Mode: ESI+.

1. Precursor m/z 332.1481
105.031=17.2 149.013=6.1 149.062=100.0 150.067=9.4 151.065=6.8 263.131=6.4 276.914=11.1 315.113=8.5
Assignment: [M+NH4]+ of C18H18O5: Diethylene glycol dibenzoate, O=C(OCCOCCOC(=O)c1ccccc1)c1ccccc1. Likely class: Benzene and substituted derivatives. It comes off at 79 s.
Ranked candidates for C18H18O5 [M+NH4]+: Diethylene glycol dibenzoate, O=C(OCCOCCOC(=O)c1ccccc1)c1ccccc1 0.95; something else 0.05

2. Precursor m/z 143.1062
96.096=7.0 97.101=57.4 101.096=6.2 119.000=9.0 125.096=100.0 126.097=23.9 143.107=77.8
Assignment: Fragments: 125.096 C8H13O+, 101.096 C6H13O+, 97.101 C7H13+. Composition C8H15O2+; not identified further. Likely class: Lactones. May be an in-source fragment. It comes off at 187 s.

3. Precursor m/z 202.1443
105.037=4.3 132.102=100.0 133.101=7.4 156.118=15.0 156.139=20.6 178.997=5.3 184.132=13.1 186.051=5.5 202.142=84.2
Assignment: C10H20NO3+; most likely C10H19NO3 as [M+H]+. No structure assigned. Likely class: Carboxylic acids and derivatives. It comes off at 196 s.
Ranked candidates for C10H19NO3 [M+H]+: C4:0 N-Acyl Leucine, CCCC(=O)NC(CC(C)C)C(=O)O 0.11; 4-methyl-2-(2-methylpropanoylamino)pentanoic acid, CC(C)CC(NC(=O)C(C)C)C(=O)O (in silico) 0.03; something else 0.86

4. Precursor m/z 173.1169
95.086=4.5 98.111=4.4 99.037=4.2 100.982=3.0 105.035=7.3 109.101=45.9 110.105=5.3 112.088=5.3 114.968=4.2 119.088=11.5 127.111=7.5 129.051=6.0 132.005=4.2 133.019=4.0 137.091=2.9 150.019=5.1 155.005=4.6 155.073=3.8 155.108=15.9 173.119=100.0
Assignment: C9H17O3+; most likely C9H16O3 as [M+H]+. No structure assigned. It comes off at 203 s.
Ranked candidates for C9H16O3 [M+H]+: 5-(2-hydroxyethyl)-3,3,5-trimethyloxolan-2-one, CC1(CCO)CC(C)(C)C(=O)O1 0.14; Hexacyclonate, O=C(O)CC1(CO)CCCCC1 0.08; 5-(hydroxymethyl)-3-methyl-3-propyloxolan-2-one, CCCC1(C)CC(CO)OC1=O 0.07; something else 0.71

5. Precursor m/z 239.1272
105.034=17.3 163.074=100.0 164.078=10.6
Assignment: Main product ions: 163.074 C10H11O2+, 105.034 C7H5O+. C13H19O4+; most likely C13H18O4 as [M+H]+. No structure assigned. Likely class: Benzene and substituted derivatives. It comes off at 238 s.
Ranked candidates for C13H18O4 [M+H]+: 1-(2-hydroxypropoxy)propan-2-yl benzoate, CC(O)COCC(C)OC(=O)c1ccccc1 0.30; 3-(3-hydroxypropoxy)propyl benzoate, O=C(OCCCOCCCO)c1ccccc1 0.12; 2-(2-hydroxypropoxy)propyl benzoate, CC(O)COC(C)COC(=O)c1ccccc1 0.06; 1-(1-hydroxypropan-2-yloxy)propan-2-yl benzoate, CC(CO)OCC(C)OC(=O)c1ccccc1 0.06; 2-(1-hydroxypropan-2-yloxy)propyl benzoate, CC(CO)OC(C)COC(=O)c1ccccc1 0.03; something else 0.43

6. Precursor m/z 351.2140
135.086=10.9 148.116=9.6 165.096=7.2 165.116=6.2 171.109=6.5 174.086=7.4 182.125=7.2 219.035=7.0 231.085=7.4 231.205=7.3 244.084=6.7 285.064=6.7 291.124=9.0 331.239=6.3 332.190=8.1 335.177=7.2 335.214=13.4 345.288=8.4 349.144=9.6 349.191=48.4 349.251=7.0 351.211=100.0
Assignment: Unassigned. It comes off at 241 s.

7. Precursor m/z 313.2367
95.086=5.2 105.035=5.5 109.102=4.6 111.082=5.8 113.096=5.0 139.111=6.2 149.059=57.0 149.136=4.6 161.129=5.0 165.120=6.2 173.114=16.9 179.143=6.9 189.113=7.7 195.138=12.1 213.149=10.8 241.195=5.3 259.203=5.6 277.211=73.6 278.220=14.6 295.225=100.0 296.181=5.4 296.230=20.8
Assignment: Peaks explained: 295.225 C18H31O3+, 195.138 C12H19O2+, 149.059 C9H9O2+. Composition C18H33O4+; not identified further. It comes off at 249 s.

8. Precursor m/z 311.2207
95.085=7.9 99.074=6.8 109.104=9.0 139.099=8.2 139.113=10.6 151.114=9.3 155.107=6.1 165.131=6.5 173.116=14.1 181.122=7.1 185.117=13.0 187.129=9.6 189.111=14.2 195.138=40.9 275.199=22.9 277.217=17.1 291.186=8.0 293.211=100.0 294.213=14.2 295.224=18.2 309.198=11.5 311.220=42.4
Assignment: Peaks explained: 293.211 C18H29O3+, 275.199 C18H27O2+, 195.138 C12H19O2+, 189.111 C9H17O4+. Composition C18H31O4+; not identified further. It comes off at 261 s.

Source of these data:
Sample origin: Homo sapiens
Mass spectrometer: maXis
Clinical group: deceased
Material: skin swab
Treatment: decomposition of donor body outdoors
Extract: 80% methanol
Method: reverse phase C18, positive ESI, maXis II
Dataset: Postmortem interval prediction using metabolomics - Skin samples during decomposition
